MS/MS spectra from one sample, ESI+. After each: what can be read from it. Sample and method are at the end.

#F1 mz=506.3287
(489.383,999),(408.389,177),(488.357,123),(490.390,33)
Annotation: No annotation. Elutes at 15.7 min.

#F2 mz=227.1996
(227.200,999) = C14H27O2+ (precursor),(191.179,85) = C14H23+ (2 H2O lost),(209.189,70) = C14H25O+ (H2O lost),(95.085,67) = C7H11+ (C7H16O2 lost),(97.101,62) = C7H13+ (C7H14O2 lost),(210.057,57),(173.153,52) = C10H21O2+ (C4H6 lost),(121.101,51) = C9H13+ (C5H14O2 lost),(109.101,49) = C8H13+ (C6H14O2 lost),(149.132,42) = C11H17+ (C3H10O2 lost)
Annotation: Ion formula C14H27O2+; adduct and structure open. Elutes at 15.9 min.
Structure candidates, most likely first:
- hydroxytetradecanoate, CCCCCCCCCCCC(O)CC(=O)O as [M+H-H2O]+: 25%
- delta-Tetradecalactone, CCCCCCCCCC1CCCC(=O)O1 as [M+H]+: 14%
- gamma-Tetradecalactone, CCCCCCCCCCC1CCC(=O)O1 as [M+H]+: 7%
- none of these: 54%

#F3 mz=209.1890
(209.189,999) = C14H25O+ (precursor),(191.179,317) = C14H23+ (H2O lost),(135.116,101) = C10H15+ (C4H10O lost),(109.101,76) = C8H13+ (C6H12O lost),(95.085,71) = C7H11+ (C7H14O lost),(121.101,70) = C9H13+ (C5H12O lost),(149.132,49) = C11H17+ (C3H8O lost),(97.101,45) = C7H13+ (C7H12O lost),(111.117,43) = C8H15+ (C6H10O lost),(123.117,37) = C9H15+ (C5H10O lost)
Annotation: Ion C14H25O+, likely [M+H]+ of C14H24O; structure open. Elutes at 16.1 min.

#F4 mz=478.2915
(460.265,999),(337.274,382) = C21H37O3+ (C2H8NO4P lost),(433.260,232),(461.345,103),(415.157,80),(417.237,43)
Annotation: [M+H]+ of LPE 18:2, C23H44NO7P (rule-based lipid annotation). Elutes at 16.8 min.

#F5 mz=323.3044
(305.294,999) = C20H37N2+ (H2O lost),(235.217,85) = C15H27N2+ (C5H12O lost),(98.984,50)
Annotation: Ion C20H39N2O+, likely [M+H]+ of C20H38N2O; structure open. Elutes at 17.7 min.
Structure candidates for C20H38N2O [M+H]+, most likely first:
- 17-(4,5-dihydro-1H-imidazol-2-yl)heptadec-9-en-7-ol, CCCCCCC(O)CC=CCCCCCCCC1=NCCN1: 7%
- 1-[2-[(E)-pentadec-9-enyl]-2,4-dihydroimidazol-3-yl]ethanol, CCCCCC=CCCCCCCCCC1N=CCN1C(C)O: 3%
- none of these: 90%

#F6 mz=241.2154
(241.215,999) = C15H29O2+ (precursor),(187.169,484) = C11H23O2+ (C4H6 lost),(169.158,116) = C11H21O+ (C4H8O lost),(95.085,81) = C7H11+ (C8H18O2 lost),(109.101,39) = C8H13+ (C7H16O2 lost),(223.089,27),(210.057,21),(151.148,21) = C11H19+ (C4H10O2 lost),(149.132,19),(103.075,17)
Annotation: Ion formula C15H29O2+; adduct and structure open. Elutes at 18.0 min.

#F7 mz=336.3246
(336.325,999) = C22H42NO+ (precursor),(319.299,860) = C22H39O+ (NH3 lost),(301.288,480) = C22H37+ (H2O + NH3 lost),(95.085,175) = C7H11+,(109.101,166) = C8H13+,(123.117,124) = C9H15+,(97.101,116) = C7H13+,(135.117,101) = C10H15+,(149.132,97) = C11H17+ (C11H25NO lost),(121.101,91) = C9H13+
Annotation: Ion formula C22H42NO+; adduct and structure open. Elutes at 31.1 min.

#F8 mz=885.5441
(341.303,999) = C21H41O3+,(341.246,801) = C23H33O2+,(285.220,557) = C20H29O+,(625.518,422) = C41H69O4+,(798.507,303),(267.210,290) = C20H27+,(257.226,171) = C19H29+,(243.210,163) = C18H27+,(359.256,99) = C23H35O3+,(184.073,96)
Annotation: Ion C47H82O13P+, likely [M+H]+ of C47H81O13P; structure open. Likely class: Glycerophospholipids. Elutes at 41.3 min.

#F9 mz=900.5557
(813.517,999) = C43H76NO11P+•,(814.505,141),(882.554,112),(815.847,77),(883.449,77),(842.727,70),(640.784,60),(715.755,44),(868.787,44),(848.568,42)
Annotation: Ion formula C47H83NO13P+; adduct and structure open. This ion alone may not settle the call. Elutes at 42.8 min.

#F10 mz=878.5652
(184.073,999) = C5H15NO4P+,(791.458,123),(509.203,109),(463.219,85),(125.000,80) = C2H6O4P+
Annotation: Lipid: PC 44:12 (C52H80NO8P, [M+H]+). Elutes at 46.7 min.

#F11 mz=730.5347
(184.075,999) = C12H10NO+,(185.077,213),(512.396,104),(713.561,89),(547.546,47) = C37H71O2+ (C3H6NO6P lost),(712.701,36),(567.516,34),(532.596,34),(671.396,32)
Annotation: Ion C40H77NO8P+, likely [M+H]+ of C40H76NO8P; structure open. Likely class: Glycerophospholipids. Elutes at 47.6 min.

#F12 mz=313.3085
(313.308,999) = C20H41O2+ (precursor),(103.075,503) = C5H11O2+,(117.091,236) = C6H13O2+ (C14H28 lost),(97.101,221) = C7H13+,(95.085,209) = C7H11+,(135.116,177) = C10H15+ (C10H26O2 lost),(125.096,158) = C8H13O+ (C12H28O lost),(121.101,157) = C9H13+ (C11H28O2 lost),(109.101,146) = C8H13+,(139.111,146) = C9H15O+ (C11H26O lost)
Annotation: Ion formula C20H41O2+; adduct and structure open. Elutes at 48.6 min.

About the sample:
Sample origin: Mus musculus
Acquired on: LTQ Orbitrap Velos
Strain: C57BL/6J
Extract: MPLEx chloroform/methanol, lipid phase
Method: LC-MS/MS lipidomics, positive mode, C18 150 mm
Material: brain cortex
Treatment: West Nile virus E218A mutant
Time: 6 days
Data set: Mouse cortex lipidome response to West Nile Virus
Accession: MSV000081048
